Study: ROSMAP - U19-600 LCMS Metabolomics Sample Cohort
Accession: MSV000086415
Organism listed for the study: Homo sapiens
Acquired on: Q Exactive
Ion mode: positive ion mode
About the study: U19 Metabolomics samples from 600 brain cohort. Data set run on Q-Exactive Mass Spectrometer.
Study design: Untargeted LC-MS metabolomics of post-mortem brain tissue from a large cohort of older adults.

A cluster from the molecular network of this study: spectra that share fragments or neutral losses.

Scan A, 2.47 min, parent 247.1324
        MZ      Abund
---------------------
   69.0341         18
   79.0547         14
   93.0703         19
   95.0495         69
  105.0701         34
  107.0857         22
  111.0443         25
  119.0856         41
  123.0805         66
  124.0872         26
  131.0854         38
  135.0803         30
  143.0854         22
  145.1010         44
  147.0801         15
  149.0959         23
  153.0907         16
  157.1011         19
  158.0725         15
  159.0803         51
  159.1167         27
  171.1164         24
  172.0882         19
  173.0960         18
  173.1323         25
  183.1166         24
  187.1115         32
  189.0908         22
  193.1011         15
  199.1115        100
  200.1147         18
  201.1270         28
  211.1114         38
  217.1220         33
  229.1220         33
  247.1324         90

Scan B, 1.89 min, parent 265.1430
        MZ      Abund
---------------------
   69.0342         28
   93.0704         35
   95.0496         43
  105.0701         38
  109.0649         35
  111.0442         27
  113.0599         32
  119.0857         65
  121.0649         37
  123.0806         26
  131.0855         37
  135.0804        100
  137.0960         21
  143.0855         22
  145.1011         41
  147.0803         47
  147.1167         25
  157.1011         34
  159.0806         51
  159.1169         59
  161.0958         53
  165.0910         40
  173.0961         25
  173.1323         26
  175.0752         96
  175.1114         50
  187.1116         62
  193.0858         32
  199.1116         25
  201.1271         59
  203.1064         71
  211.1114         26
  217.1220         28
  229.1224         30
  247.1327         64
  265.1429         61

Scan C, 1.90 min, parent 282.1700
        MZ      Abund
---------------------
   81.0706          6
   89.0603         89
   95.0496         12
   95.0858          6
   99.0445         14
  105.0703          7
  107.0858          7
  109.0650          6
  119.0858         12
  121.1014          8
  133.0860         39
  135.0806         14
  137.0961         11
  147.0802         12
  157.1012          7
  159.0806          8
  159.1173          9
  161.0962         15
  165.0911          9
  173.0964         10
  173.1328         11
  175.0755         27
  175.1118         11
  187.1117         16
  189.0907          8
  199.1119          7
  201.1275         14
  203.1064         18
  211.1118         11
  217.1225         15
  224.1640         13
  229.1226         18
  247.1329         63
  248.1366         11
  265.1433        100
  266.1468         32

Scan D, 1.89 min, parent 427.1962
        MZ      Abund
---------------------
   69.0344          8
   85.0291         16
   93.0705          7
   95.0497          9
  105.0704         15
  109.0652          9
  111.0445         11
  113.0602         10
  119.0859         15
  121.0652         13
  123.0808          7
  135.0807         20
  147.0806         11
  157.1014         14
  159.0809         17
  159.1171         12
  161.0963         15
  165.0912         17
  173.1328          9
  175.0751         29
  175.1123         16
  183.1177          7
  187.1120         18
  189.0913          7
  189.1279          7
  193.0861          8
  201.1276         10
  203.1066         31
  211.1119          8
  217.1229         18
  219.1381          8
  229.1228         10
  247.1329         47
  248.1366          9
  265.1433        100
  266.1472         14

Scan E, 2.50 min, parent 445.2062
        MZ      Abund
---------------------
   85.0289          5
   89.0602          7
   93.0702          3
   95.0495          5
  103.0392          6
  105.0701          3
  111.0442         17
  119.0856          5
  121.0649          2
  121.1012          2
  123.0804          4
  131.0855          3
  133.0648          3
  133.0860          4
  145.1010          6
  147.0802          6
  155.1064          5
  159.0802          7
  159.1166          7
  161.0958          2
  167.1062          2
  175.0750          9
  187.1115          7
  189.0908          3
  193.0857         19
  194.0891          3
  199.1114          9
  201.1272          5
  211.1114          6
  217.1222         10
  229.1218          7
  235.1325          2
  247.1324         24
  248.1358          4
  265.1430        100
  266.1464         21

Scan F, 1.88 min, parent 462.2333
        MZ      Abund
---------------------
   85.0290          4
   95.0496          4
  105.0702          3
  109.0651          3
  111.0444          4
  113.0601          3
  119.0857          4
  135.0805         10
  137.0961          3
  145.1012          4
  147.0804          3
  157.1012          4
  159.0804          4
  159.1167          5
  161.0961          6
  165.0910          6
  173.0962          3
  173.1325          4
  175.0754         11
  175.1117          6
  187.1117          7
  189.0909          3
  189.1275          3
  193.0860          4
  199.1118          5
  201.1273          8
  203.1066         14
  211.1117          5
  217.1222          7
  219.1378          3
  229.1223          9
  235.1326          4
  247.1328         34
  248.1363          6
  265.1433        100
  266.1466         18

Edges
F vs E: delta m/z 17.0271, +H3N
E vs D: delta m/z 18.0100, +H2O
F vs C: delta m/z 180.0633, +C6H12O6
F vs B: delta m/z 197.0903, +C6H15NO6
B vs A: delta m/z 18.0106, +H2O

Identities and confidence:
E: [M+H]+ of C21H32O10; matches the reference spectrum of OC1C(O)C(CO)OC(OC2CC3(C)COC(C)(C2)C3(O)C=CC(C)=CC(=O)O)C1O. Regioisomers cannot be ruled out by MS2.
F: Ion C21H36NO10+, likely [M+NH4]+ of C21H32O10; structure open.
D: Ion C21H31O9+, likely [M+H]+ of C21H30O9; structure open.
C: Main product ions: 265.1433 C15H21O4+, 247.1329 C15H19O3+, 229.1226 C15H17O2+, 203.1064 C13H15O2+. Ion C15H24NO4+, likely [M+NH4]+ of C15H20O4; structure open.
B: Main product ions: 203.1064 C13H15O2+, 175.0752 C11H11O2+, 135.0804 C9H11O+, 119.0857 C9H11+. Composition C15H21O4+; not identified further.
A: Fragments: 199.1115 C14H15O+, 123.0805 C8H11O+, 95.0495 C6H7O+. Composition C15H19O3+; not identified further. May be an in-source fragment of E.
